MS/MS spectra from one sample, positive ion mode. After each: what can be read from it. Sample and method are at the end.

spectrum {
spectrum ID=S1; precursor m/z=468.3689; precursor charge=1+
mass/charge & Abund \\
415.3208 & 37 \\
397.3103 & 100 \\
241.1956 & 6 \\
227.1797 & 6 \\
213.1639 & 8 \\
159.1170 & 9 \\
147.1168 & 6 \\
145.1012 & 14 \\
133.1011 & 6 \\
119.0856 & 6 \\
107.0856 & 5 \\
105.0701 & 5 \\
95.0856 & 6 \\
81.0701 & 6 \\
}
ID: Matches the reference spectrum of trihydroxycholestanoic acid. Formula C27H46O5, ion [M+NH4]+, structure CC(CCCC(C)C1CCC2C3C(O)CC4CC(O)CCC4(C)C3CC(O)C12C)C(=O)O. Isomers are not excluded. Compound class: Lipids and lipid-like molecules > Steroids and steroid derivatives. Eluted at 4.6 min.
Peak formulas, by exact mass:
m/z 415.3208 C27H43O3+ loss of 2 H2O + NH3
m/z 397.3103 C27H41O2+ loss of H9NO3
m/z 241.1956 C18H25+
m/z 227.1797 C17H23+
m/z 213.1639 C16H21+
m/z 159.1170 C12H15+
m/z 147.1168 C11H15+
m/z 145.1012 C11H13+
m/z 119.0856 C9H11+
m/z 107.0856 C8H11+
m/z 105.0701 C8H9+
m/z 95.0856 C7H11+
m/z 81.0701 C6H9+

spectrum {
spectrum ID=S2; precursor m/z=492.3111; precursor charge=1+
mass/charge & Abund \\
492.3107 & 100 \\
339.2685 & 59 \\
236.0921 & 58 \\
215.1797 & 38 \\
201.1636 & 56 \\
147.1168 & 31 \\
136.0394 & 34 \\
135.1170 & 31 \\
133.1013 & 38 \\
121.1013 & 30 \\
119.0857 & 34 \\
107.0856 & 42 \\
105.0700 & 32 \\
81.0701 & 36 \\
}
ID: Best ion formula, uncertain: C31H42NO4+. Class: Steroids and steroid derivatives. Eluted at 4.6 min.
Peak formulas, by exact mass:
m/z 492.3107 C31H42NO4+ precursor
m/z 339.2685 C24H35O+
m/z 236.0921 C12H14NO4+
m/z 215.1797 C16H23+
m/z 201.1636 C15H21+
m/z 147.1168 C11H15+
m/z 136.0394 C7H6NO2+
m/z 119.0857 C9H11+
m/z 107.0856 C8H11+
m/z 105.0700 C8H9+
m/z 81.0701 C6H9+

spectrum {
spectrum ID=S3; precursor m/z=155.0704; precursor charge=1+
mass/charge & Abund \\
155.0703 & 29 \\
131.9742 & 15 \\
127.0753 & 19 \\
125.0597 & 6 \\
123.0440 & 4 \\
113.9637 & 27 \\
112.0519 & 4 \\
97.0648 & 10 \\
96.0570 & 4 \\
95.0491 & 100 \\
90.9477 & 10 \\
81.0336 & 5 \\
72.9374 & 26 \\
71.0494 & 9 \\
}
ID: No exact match. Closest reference: 3,4-Dimethoxy-5-hydroxybenzaldehyde, COc1cc(C=O)cc(O)c1OC ([M+H]+ 183.0652), shifted by -27.9949 (-CO). (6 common, 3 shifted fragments) Likely C8H10O3, observed as [M+H]+. The formula is firmer than the structure. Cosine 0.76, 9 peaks. Eluted at 4.6 min.
Peak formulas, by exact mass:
m/z 155.0703 C8H11O3+ precursor
m/z 127.0753 C7H11O2+ loss of CO
m/z 123.0440 C7H7O2+ loss of CH4O
m/z 95.0491 C6H7O+ loss of C2H4O2

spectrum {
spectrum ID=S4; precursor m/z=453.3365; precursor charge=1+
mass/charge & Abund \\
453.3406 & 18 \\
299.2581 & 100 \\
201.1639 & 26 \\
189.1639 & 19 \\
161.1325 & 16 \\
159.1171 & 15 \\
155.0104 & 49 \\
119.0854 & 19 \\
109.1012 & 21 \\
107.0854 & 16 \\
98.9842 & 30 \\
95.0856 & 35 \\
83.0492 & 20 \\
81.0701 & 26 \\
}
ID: Ion formula C30H45O3+; adduct and structure open. Eluted at 4.6 min.
Candidates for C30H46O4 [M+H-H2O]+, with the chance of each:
enoxolone, CC1(C(=O)O)CCC2(C)CCC3(C)C(=CC(=O)C4C5(C)CCC(O)C(C)(C)C5CCC43C)C2C1 11%
not listed 89%
Peak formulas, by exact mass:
m/z 453.3406 C30H45O3+ precursor
m/z 299.2581 C18H35O3+
m/z 201.1639 C15H21+
m/z 189.1639 C14H21+
m/z 161.1325 C12H17+
m/z 159.1171 C12H15+
m/z 119.0854 C9H11+
m/z 109.1012 C8H13+
m/z 107.0854 C8H11+
m/z 95.0856 C7H11+
m/z 83.0492 C5H7O+
m/z 81.0701 C6H9+

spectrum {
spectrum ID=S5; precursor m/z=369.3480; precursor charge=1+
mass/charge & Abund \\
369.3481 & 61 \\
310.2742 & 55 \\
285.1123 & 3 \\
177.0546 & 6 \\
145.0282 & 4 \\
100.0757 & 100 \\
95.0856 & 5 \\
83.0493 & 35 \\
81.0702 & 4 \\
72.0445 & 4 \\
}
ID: Ion formula C22H45N2O2+; adduct and structure open. Eluted at 4.6 min.
Peak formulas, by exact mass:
m/z 369.3481 C22H45N2O2+ precursor
m/z 310.2742 C19H36NO2+ loss of C3H9N
m/z 100.0757 C5H10NO+
m/z 95.0856 C7H11+
m/z 83.0493 C5H7O+
m/z 72.0445 C3H6NO+

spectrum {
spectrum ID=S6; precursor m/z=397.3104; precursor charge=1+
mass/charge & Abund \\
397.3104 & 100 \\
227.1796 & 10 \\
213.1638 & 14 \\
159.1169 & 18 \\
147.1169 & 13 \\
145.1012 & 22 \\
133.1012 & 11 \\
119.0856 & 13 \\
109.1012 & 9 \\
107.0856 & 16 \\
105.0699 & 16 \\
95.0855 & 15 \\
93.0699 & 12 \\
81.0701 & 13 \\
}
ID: Ion formula C27H41O2+; adduct and structure open. Class: Steroids and steroid derivatives. Eluted at 4.6 min.
Peak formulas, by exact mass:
m/z 397.3104 C27H41O2+ precursor
m/z 227.1796 C17H23+
m/z 213.1638 C16H21+
m/z 159.1169 C12H15+
m/z 147.1169 C11H15+
m/z 145.1012 C11H13+
m/z 119.0856 C9H11+
m/z 109.1012 C8H13+
m/z 107.0856 C8H11+
m/z 105.0699 C8H9+
m/z 95.0855 C7H11+
m/z 93.0699 C7H9+
m/z 81.0701 C6H9+

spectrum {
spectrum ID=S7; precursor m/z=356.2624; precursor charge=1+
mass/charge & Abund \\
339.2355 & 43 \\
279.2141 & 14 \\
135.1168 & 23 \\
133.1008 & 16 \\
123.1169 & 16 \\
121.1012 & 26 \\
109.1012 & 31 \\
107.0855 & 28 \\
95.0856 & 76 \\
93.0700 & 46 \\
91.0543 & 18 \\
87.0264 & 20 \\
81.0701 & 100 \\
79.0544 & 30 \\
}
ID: Best formula C20H37NO2S as [M+H]+; not identified further. Eluted at 4.7 min.
Peak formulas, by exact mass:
m/z 339.2355 C20H35O2S+ loss of NH3
m/z 279.2141 C18H31S+ loss of C2H7NO2
m/z 109.1012 C8H13+
m/z 107.0855 C8H11+
m/z 95.0856 C7H11+
m/z 93.0700 C7H9+
m/z 91.0543 C7H7+
m/z 87.0264 C4H7S+
m/z 81.0701 C6H9+
m/z 79.0544 C6H7+

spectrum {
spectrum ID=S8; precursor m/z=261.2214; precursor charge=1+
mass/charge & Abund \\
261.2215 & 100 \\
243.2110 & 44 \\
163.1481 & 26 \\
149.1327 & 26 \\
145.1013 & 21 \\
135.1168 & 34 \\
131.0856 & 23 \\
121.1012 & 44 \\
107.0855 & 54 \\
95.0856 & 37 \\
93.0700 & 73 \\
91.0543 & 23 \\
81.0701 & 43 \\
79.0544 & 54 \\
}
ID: Ion formula C18H29O+; adduct and structure open. Class: Fatty Acyls. Eluted at 4.7 min.
Peak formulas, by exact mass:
m/z 261.2215 C18H29O+ precursor
m/z 243.2110 C18H27+ loss of H2O
m/z 163.1481 C12H19+ loss of C6H10O
m/z 149.1327 C11H17+
m/z 145.1013 C11H13+
m/z 131.0856 C10H11+
m/z 107.0855 C8H11+
m/z 95.0856 C7H11+
m/z 93.0700 C7H9+
m/z 91.0543 C7H7+
m/z 81.0701 C6H9+
m/z 79.0544 C6H7+

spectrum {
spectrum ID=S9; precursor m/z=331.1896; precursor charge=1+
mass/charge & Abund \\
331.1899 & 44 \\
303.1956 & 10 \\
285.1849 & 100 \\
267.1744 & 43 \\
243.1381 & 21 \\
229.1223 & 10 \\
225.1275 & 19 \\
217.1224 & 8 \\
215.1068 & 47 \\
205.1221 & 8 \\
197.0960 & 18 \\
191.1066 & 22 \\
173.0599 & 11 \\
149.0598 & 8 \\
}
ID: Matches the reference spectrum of carnosol. Formula C20H26O4, ion [M+H]+, structure CC(C)c1cc2c(c(O)c1O)C13CCCC(C)(C)C1CC2OC3=O. (Lipids and lipid-like molecules > Prenol lipids). Eluted at 4.7 min.
Peak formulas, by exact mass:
m/z 331.1899 C20H27O4+ precursor
m/z 303.1956 C19H27O3+ loss of CO
m/z 285.1849 C19H25O2+ loss of CH2O2
m/z 267.1744 C19H23O+ loss of CH2O2 + H2O
m/z 243.1381 C16H19O2+ loss of C4H8O2
m/z 229.1223 C15H17O2+
m/z 225.1275 C16H17O+
m/z 217.1224 C14H17O2+
m/z 215.1068 C14H15O2+
m/z 205.1221 C13H17O2+
m/z 197.0960 C14H13O+
m/z 191.1066 C12H15O2+
m/z 173.0599 C11H9O2+
m/z 149.0598 C9H9O2+

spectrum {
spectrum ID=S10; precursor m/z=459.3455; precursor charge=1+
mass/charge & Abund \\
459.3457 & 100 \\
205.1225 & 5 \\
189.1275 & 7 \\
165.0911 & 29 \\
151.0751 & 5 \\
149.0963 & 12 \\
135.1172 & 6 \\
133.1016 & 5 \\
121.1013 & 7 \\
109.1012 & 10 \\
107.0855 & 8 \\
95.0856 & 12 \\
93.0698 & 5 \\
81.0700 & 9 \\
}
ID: Ion formula C29H47O4+; adduct and structure open. Eluted at 4.7 min.
Peak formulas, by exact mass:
m/z 459.3457 C29H47O4+ precursor
m/z 205.1225 C13H17O2+
m/z 189.1275 C13H17O+
m/z 165.0911 C10H13O2+
m/z 151.0751 C9H11O2+
m/z 149.0963 C10H13O+
m/z 109.1012 C8H13+
m/z 107.0855 C8H11+
m/z 95.0856 C7H11+
m/z 93.0698 C7H9+
m/z 81.0700 C6H9+

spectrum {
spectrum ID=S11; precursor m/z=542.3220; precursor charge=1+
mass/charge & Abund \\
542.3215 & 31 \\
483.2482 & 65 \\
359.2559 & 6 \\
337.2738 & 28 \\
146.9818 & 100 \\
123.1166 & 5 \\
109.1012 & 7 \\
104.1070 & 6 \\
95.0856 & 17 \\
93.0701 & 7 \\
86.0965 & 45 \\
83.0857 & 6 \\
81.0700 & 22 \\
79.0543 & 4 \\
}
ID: Ion C26H50NNaO7P+, likely [M+Na]+ of C26H50NO7P; structure open. Class: Glycerophospholipids. Eluted at 4.7 min.
Peak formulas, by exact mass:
m/z 542.3215 C26H50NNaO7P+ precursor
m/z 483.2482 C23H41NaO7P+ loss of C3H9N
m/z 359.2559 C21H36NaO3+
m/z 337.2738 C21H37O3+
m/z 146.9818 C2H5NaO4P+
m/z 109.1012 C8H13+
m/z 104.1070 C5H14NO+
m/z 95.0856 C7H11+
m/z 93.0701 C7H9+
m/z 86.0965 C5H12N+
m/z 83.0857 C6H11+
m/z 81.0700 C6H9+
m/z 79.0543 C6H7+

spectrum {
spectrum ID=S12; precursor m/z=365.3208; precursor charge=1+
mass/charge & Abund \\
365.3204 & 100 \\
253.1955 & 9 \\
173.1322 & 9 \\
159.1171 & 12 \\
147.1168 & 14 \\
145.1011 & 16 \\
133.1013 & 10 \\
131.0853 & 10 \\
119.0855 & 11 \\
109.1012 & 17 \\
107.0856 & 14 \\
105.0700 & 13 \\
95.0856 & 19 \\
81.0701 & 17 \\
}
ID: Ion formula C27H41+; adduct and structure open. Class: Steroids and steroid derivatives. Eluted at 4.7 min.
Peak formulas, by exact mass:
m/z 365.3204 C27H41+ precursor
m/z 253.1955 C19H25+
m/z 173.1322 C13H17+
m/z 159.1171 C12H15+
m/z 147.1168 C11H15+
m/z 145.1011 C11H13+
m/z 131.0853 C10H11+
m/z 119.0855 C9H11+
m/z 109.1012 C8H13+
m/z 107.0856 C8H11+
m/z 105.0700 C8H9+
m/z 95.0856 C7H11+
m/z 81.0701 C6H9+

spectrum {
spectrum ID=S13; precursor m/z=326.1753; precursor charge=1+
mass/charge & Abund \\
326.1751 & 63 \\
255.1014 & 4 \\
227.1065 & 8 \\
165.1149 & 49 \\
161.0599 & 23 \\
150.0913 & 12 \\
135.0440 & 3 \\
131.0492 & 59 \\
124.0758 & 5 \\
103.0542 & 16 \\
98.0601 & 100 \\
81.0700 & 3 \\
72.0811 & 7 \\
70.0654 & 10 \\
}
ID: Ion formula C20H24NO3+; adduct and structure open. Class: Benzodioxoles. Eluted at 4.7 min.
Peak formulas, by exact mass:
m/z 326.1751 C20H24NO3+ precursor
m/z 227.1065 C15H15O2+ loss of C5H9NO
m/z 165.1149 C10H15NO+•
m/z 161.0599 C10H9O2+
m/z 150.0913 C9H12NO+
m/z 131.0492 C9H7O+
m/z 124.0758 C7H10NO+
m/z 103.0542 C8H7+
m/z 98.0601 C5H8NO+
m/z 72.0811 C4H10N+
m/z 70.0654 C4H8N+

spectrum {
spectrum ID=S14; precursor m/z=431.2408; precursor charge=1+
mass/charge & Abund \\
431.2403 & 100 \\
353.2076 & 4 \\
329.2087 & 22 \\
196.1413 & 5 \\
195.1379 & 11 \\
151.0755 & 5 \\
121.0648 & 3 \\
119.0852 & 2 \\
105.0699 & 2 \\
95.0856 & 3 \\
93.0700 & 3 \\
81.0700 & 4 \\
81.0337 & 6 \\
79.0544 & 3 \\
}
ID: Ion C23H36NaO6+, likely [M+Na]+ of C23H36O6; structure open. Eluted at 4.7 min.
Peak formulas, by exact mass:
m/z 431.2403 C23H36NaO6+ precursor
m/z 329.2087 C19H30NaO3+
m/z 195.1379 C12H19O2+
m/z 151.0755 C9H11O2+
m/z 121.0648 C8H9O+
m/z 119.0852 C9H11+
m/z 105.0699 C8H9+
m/z 95.0856 C7H11+
m/z 93.0700 C7H9+
m/z 81.0700 C6H9+
m/z 81.0337 C5H5O+
m/z 79.0544 C6H7+

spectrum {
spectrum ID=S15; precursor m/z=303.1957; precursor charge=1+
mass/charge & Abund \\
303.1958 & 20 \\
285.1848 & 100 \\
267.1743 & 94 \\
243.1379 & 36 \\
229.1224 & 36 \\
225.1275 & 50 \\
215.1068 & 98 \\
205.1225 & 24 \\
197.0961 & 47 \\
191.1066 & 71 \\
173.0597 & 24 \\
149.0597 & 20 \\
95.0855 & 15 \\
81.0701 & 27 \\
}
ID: Ion formula C19H27O3+; adduct and structure open. Class: Prenol lipids. Eluted at 4.7 min.
Peak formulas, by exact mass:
m/z 303.1958 C19H27O3+ precursor
m/z 285.1848 C19H25O2+ loss of H2O
m/z 267.1743 C19H23O+ loss of 2 H2O
m/z 243.1379 C16H19O2+ loss of C3H8O
m/z 229.1224 C15H17O2+ loss of C4H10O
m/z 225.1275 C16H17O+ loss of C3H10O2
m/z 215.1068 C14H15O2+ loss of C5H12O
m/z 205.1225 C13H17O2+ loss of C6H10O
m/z 191.1066 C12H15O2+
m/z 173.0597 C11H9O2+
m/z 149.0597 C9H9O2+
m/z 95.0855 C7H11+
m/z 81.0701 C6H9+

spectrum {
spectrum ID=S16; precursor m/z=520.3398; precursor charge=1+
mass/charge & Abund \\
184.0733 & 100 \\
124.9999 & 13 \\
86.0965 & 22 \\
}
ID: [M+H]+ of LPC 18:2, C26H50NO7P (rule-based lipid annotation). The chain is known only by its carbons and double bonds. Eluted at 4.7 min.
Peak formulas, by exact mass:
m/z 184.0733 C5H15NO4P+
m/z 124.9999 C2H6O4P+
m/z 86.0965 C5H12N+

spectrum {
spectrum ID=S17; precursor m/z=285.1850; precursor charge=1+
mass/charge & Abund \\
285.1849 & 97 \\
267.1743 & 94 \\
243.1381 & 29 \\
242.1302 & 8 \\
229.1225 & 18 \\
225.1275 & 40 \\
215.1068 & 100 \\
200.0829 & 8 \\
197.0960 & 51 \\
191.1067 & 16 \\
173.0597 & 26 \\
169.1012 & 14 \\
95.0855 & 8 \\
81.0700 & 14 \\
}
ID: Ion formula C19H25O2+; adduct and structure open. May be an in-source fragment. Eluted at 4.7 min.
Peak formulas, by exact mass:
m/z 285.1849 C19H25O2+ precursor
m/z 267.1743 C19H23O+ loss of H2O
m/z 243.1381 C16H19O2+ loss of C3H6
m/z 229.1225 C15H17O2+ loss of C4H8
m/z 225.1275 C16H17O+ loss of C3H8O
m/z 215.1068 C14H15O2+ loss of C5H10
m/z 197.0960 C14H13O+ loss of C5H12O
m/z 191.1067 C12H15O2+ loss of C7H10
m/z 173.0597 C11H9O2+
m/z 169.1012 C13H13+
m/z 95.0855 C7H11+
m/z 81.0700 C6H9+

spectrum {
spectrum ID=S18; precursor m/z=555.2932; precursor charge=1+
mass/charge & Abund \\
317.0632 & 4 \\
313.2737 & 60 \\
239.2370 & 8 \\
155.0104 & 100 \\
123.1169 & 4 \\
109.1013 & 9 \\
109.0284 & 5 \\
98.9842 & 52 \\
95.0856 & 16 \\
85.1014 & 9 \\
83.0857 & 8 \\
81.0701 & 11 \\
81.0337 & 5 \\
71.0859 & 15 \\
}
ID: Lipid LPI 16:0 (C25H49O12P, [M+H-H2O]+); chains and positions are not fixed. Eluted at 4.7 min.
Peak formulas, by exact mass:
m/z 317.0632 C9H18O10P+
m/z 313.2737 C19H37O3+
m/z 239.2370 C16H31O+
m/z 155.0104 C3H8O5P+
m/z 109.1013 C8H13+
m/z 109.0284 C6H5O2+
m/z 98.9842 H4O4P+
m/z 95.0856 C7H11+
m/z 85.1014 C6H13+
m/z 83.0857 C6H11+
m/z 81.0701 C6H9+
m/z 81.0337 C5H5O+
m/z 71.0859 C5H11+

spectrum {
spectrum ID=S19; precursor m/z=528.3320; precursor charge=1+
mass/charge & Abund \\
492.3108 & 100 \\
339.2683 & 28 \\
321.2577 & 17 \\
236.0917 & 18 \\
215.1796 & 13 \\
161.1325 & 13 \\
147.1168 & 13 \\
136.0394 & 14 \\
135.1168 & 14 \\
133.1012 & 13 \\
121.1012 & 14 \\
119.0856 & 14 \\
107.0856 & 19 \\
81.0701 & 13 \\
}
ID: Level 3: related to the [M+H]+ ion of Ldopa-hdca, CC(CCC(=O)NC(Cc1ccc(O)c(O)c1)C(=O)O)C1CCC2C3CC(O)C4CC(O)CCC4(C)C3CCC12C, with -C2H4O (-44.0262 Da). (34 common, 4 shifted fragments) That gives C31H45NO6 ([M+H]+). The link is tentative. Eluted at 4.7 min.
Peak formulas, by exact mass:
m/z 492.3108 C31H42NO4+ loss of 2 H2O
m/z 339.2683 C24H35O+
m/z 321.2577 C24H33+
m/z 236.0917 C12H14NO4+
m/z 215.1796 C16H23+
m/z 161.1325 C12H17+
m/z 147.1168 C11H15+
m/z 119.0856 C9H11+
m/z 107.0856 C8H11+
m/z 81.0701 C6H9+

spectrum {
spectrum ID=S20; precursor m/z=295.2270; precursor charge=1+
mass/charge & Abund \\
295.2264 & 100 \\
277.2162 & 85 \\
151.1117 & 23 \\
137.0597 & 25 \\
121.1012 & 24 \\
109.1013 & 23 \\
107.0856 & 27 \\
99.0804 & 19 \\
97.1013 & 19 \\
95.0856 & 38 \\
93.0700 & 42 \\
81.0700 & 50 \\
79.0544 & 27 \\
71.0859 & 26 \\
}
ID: Ion formula C18H31O3+; adduct and structure open. Eluted at 4.7 min.
Peak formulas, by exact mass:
m/z 295.2264 C18H31O3+ precursor
m/z 277.2162 C18H29O2+ loss of H2O
m/z 151.1117 C10H15O+
m/z 137.0597 C8H9O2+
m/z 109.1013 C8H13+
m/z 107.0856 C8H11+
m/z 99.0804 C6H11O+
m/z 97.1013 C7H13+
m/z 95.0856 C7H11+
m/z 93.0700 C7H9+
m/z 81.0700 C6H9+
m/z 79.0544 C6H7+
m/z 71.0859 C5H11+

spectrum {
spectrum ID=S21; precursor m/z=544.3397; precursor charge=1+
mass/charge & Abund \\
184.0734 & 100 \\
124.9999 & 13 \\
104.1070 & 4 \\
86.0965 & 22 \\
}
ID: Lipid: LPC 20:4 (C28H50NO7P, [M+H]+). Eluted at 4.8 min.
Peak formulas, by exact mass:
m/z 184.0734 C5H15NO4P+
m/z 124.9999 C2H6O4P+
m/z 104.1070 C5H14NO+
m/z 86.0965 C5H12N+

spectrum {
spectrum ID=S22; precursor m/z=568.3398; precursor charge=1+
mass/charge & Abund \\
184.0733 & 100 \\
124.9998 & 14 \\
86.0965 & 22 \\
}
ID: Level 3: LPC 22:6 | C30H50NO7P | [M+H]+. Double-bond position and branching are not determined. Eluted at 4.8 min.
Peak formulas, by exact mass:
m/z 184.0733 C5H15NO4P+
m/z 124.9998 C2H6O4P+
m/z 86.0965 C5H12N+

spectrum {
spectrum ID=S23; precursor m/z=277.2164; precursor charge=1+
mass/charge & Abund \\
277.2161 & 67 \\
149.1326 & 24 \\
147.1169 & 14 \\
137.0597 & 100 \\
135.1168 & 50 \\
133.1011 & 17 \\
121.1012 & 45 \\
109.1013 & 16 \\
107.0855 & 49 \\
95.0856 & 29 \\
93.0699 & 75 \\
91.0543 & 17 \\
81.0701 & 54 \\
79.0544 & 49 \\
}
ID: Ion formula C18H29O2+; adduct and structure open. Class: Fatty Acyls. Eluted at 4.8 min.
Peak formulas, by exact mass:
m/z 277.2161 C18H29O2+ precursor
m/z 149.1326 C11H17+
m/z 147.1169 C11H15+
m/z 137.0597 C8H9O2+
m/z 109.1013 C8H13+
m/z 107.0855 C8H11+
m/z 95.0856 C7H11+
m/z 93.0699 C7H9+
m/z 91.0543 C7H7+
m/z 81.0701 C6H9+
m/z 79.0544 C6H7+

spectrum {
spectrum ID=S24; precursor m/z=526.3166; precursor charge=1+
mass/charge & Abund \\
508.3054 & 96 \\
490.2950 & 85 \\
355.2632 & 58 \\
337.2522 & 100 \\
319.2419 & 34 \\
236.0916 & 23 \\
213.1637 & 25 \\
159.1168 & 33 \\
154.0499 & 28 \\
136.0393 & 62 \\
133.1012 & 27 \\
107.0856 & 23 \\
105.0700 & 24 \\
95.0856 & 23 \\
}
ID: Best ion formula, uncertain: C31H44NO6+. Eluted at 4.8 min.
Peak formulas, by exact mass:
m/z 508.3054 C31H42NO5+ loss of H2O
m/z 490.2950 C31H40NO4+ loss of 2 H2O
m/z 355.2632 C24H35O2+
m/z 337.2522 C24H33O+
m/z 319.2419 C24H31+
m/z 236.0916 C12H14NO4+
m/z 213.1637 C16H21+
m/z 159.1168 C12H15+
m/z 154.0499 C7H8NO3+
m/z 136.0393 C7H6NO2+
m/z 107.0856 C8H11+
m/z 105.0700 C8H9+
m/z 95.0856 C7H11+

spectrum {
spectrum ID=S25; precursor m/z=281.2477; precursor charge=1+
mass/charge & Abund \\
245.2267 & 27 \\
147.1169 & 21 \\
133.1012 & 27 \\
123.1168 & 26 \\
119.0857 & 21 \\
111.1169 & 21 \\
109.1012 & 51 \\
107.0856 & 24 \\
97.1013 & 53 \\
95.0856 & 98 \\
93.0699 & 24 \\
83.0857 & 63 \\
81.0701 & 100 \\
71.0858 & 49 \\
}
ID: Ion formula C18H33O2+; adduct and structure open. Class: Fatty Acyls. Eluted at 4.8 min.
Peak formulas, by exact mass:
m/z 245.2267 C18H29+ loss of 2 H2O
m/z 147.1169 C11H15+
m/z 119.0857 C9H11+
m/z 111.1169 C8H15+
m/z 109.1012 C8H13+
m/z 107.0856 C8H11+
m/z 97.1013 C7H13+
m/z 95.0856 C7H11+
m/z 93.0699 C7H9+
m/z 83.0857 C6H11+
m/z 81.0701 C6H9+
m/z 71.0858 C5H11+

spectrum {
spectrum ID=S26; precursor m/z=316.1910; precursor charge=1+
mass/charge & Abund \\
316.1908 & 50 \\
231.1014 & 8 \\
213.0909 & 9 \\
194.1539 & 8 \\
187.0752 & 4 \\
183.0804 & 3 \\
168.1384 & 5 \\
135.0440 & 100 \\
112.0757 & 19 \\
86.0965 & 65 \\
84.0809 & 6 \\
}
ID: C19H25NO3, [M+H]+: piperettine or an isomer (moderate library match). c1cc(C=CCCCCC(=O)N2CCCCC2)cc2c1OCO2. Compound class: Organoheterocyclic compounds > Benzodioxoles. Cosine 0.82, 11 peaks. Eluted at 4.8 min.
Peak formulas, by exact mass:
m/z 316.1908 C19H26NO3+ precursor
m/z 231.1014 C14H15O3+ loss of C5H11N
m/z 213.0909 C14H13O2+
m/z 194.1539 C12H20NO+
m/z 187.0752 C12H11O2+
m/z 135.0440 C8H7O2+
m/z 112.0757 C6H10NO+
m/z 86.0965 C5H12N+
m/z 84.0809 C5H10N+

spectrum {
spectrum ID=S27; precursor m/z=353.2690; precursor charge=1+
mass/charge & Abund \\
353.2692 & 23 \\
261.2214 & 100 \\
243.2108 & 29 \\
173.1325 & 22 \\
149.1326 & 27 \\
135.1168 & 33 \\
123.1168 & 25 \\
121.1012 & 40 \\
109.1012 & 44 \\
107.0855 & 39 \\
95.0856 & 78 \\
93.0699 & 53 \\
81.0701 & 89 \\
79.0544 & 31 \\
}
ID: Ion formula C21H37O4+; adduct and structure open. Class: Fatty Acyls. Eluted at 4.8 min.
Peak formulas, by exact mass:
m/z 353.2692 C21H37O4+ precursor
m/z 261.2214 C18H29O+ loss of C3H8O3
m/z 243.2108 C18H27+
m/z 173.1325 C13H17+
m/z 149.1326 C11H17+
m/z 109.1012 C8H13+
m/z 107.0855 C8H11+
m/z 95.0856 C7H11+
m/z 93.0699 C7H9+
m/z 81.0701 C6H9+
m/z 79.0544 C6H7+

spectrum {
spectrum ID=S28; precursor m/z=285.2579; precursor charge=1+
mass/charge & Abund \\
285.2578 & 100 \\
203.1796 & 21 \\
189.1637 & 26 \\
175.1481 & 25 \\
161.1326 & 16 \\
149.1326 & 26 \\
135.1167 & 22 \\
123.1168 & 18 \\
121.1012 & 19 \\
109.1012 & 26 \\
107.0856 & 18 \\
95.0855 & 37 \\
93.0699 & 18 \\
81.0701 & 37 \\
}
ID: Ion formula C21H33+; adduct and structure open. Eluted at 4.8 min.
Candidates, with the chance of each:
pregnanediol, CC(O)C1CCC2C3CCC4CC(O)CCC4(C)C3CCC12C as [M+H-2H2O]+ 30%
C=C1CCC(=CC=C2CCCC3(C)C(C)CCC23)CC1C as [M+H]+ 6%
bolasterone m, CC1CC2CC(O)CCC2(C)C2CCC3(C)C(CCC3(C)O)C12 as [M+H-2H2O]+ 3%
not listed 61%
Peak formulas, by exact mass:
m/z 285.2578 C21H33+ precursor
m/z 203.1796 C15H23+ loss of C6H10
m/z 189.1637 C14H21+ loss of C7H12
m/z 175.1481 C13H19+
m/z 161.1326 C12H17+
m/z 149.1326 C11H17+
m/z 109.1012 C8H13+
m/z 107.0856 C8H11+
m/z 95.0855 C7H11+
m/z 93.0699 C7H9+
m/z 81.0701 C6H9+

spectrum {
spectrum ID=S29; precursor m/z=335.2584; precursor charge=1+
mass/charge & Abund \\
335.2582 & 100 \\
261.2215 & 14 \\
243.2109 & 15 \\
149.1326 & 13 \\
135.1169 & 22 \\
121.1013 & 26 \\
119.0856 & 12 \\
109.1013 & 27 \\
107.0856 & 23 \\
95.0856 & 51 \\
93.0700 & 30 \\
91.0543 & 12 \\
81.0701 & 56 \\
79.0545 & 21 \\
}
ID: Ion formula C21H35O3+; adduct and structure open. Eluted at 4.8 min.
Peak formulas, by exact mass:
m/z 335.2582 C21H35O3+ precursor
m/z 261.2215 C18H29O+ loss of C3H6O2
m/z 243.2109 C18H27+ loss of C3H8O3
m/z 149.1326 C11H17+
m/z 119.0856 C9H11+
m/z 109.1013 C8H13+
m/z 107.0856 C8H11+
m/z 95.0856 C7H11+
m/z 93.0700 C7H9+
m/z 91.0543 C7H7+
m/z 81.0701 C6H9+
m/z 79.0545 C6H7+

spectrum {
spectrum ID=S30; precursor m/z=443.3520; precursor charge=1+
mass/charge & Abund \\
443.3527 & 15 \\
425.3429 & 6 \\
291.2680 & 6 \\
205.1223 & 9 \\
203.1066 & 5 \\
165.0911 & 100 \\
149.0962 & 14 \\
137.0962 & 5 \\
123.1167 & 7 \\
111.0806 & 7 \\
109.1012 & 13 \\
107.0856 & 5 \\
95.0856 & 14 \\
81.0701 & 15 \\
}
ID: Ion formula C29H47O3+; adduct and structure open. Class: Prenol lipids. Eluted at 4.8 min.
Peak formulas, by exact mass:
m/z 443.3527 C29H47O3+ precursor
m/z 425.3429 C29H45O2+ loss of H2O
m/z 291.2680 C20H35O+
m/z 205.1223 C13H17O2+
m/z 203.1066 C13H15O2+
m/z 165.0911 C10H13O2+
m/z 149.0962 C10H13O+
m/z 137.0962 C9H13O+
m/z 111.0806 C7H11O+
m/z 109.1012 C8H13+
m/z 107.0856 C8H11+
m/z 95.0856 C7H11+
m/z 81.0701 C6H9+

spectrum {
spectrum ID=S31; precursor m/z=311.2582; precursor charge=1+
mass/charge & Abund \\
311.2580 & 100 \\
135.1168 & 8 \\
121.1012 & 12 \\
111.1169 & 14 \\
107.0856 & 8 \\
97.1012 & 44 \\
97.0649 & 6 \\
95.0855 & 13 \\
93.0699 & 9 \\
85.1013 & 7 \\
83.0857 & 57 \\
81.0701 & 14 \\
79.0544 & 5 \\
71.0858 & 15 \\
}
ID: Ion formula C19H35O3+; adduct and structure open. Class: Glycerolipids. Eluted at 4.8 min.
Peak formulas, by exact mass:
m/z 311.2580 C19H35O3+ precursor
m/z 111.1169 C8H15+
m/z 107.0856 C8H11+
m/z 97.1012 C7H13+
m/z 97.0649 C6H9O+
m/z 95.0855 C7H11+
m/z 93.0699 C7H9+
m/z 85.1013 C6H13+
m/z 83.0857 C6H11+
m/z 81.0701 C6H9+
m/z 79.0544 C6H7+
m/z 71.0858 C5H11+

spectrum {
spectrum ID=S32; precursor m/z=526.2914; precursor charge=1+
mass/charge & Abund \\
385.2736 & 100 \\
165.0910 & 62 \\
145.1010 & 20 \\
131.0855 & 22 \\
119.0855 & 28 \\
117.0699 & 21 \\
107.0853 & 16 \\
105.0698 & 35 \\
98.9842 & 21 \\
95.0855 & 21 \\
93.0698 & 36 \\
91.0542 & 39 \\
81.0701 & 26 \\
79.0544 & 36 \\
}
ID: Lipid: LPE 22:6 (C27H44NO7P, [M+H]+). Eluted at 4.8 min.
Peak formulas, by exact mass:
m/z 385.2736 C25H37O3+
m/z 165.0910 C10H13O2+
m/z 145.1010 C11H13+
m/z 131.0855 C10H11+
m/z 119.0855 C9H11+
m/z 117.0699 C9H9+
m/z 107.0853 C8H11+
m/z 105.0698 C8H9+
m/z 98.9842 H4O4P+
m/z 95.0855 C7H11+
m/z 93.0698 C7H9+
m/z 91.0542 C7H7+
m/z 81.0701 C6H9+
m/z 79.0544 C6H7+

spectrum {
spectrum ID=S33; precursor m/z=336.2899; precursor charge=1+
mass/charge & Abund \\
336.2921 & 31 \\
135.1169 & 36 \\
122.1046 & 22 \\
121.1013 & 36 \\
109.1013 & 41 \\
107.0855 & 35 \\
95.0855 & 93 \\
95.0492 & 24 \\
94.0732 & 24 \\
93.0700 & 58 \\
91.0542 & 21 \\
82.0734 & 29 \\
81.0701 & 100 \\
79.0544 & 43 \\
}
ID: Best ion formula, uncertain: C21H38NO2+. Eluted at 4.9 min.
Peak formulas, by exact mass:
m/z 336.2921 C21H38NO2+ precursor
m/z 109.1013 C8H13+
m/z 107.0855 C8H11+
m/z 95.0855 C7H11+
m/z 95.0492 C6H7O+
m/z 93.0700 C7H9+
m/z 91.0542 C7H7+
m/z 81.0701 C6H9+
m/z 79.0544 C6H7+

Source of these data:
Organisms in the study include: Homo sapiens, Solanum lycopersicum
Mass spectrometer: Q Exactive
Extract: 70/30 methanol/water, SPE
Method: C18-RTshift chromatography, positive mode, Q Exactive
Group: mixture percent fecal 1_fecal 2_tomato_serum: 40_20_20_20
Material: mixture of extracts
Study: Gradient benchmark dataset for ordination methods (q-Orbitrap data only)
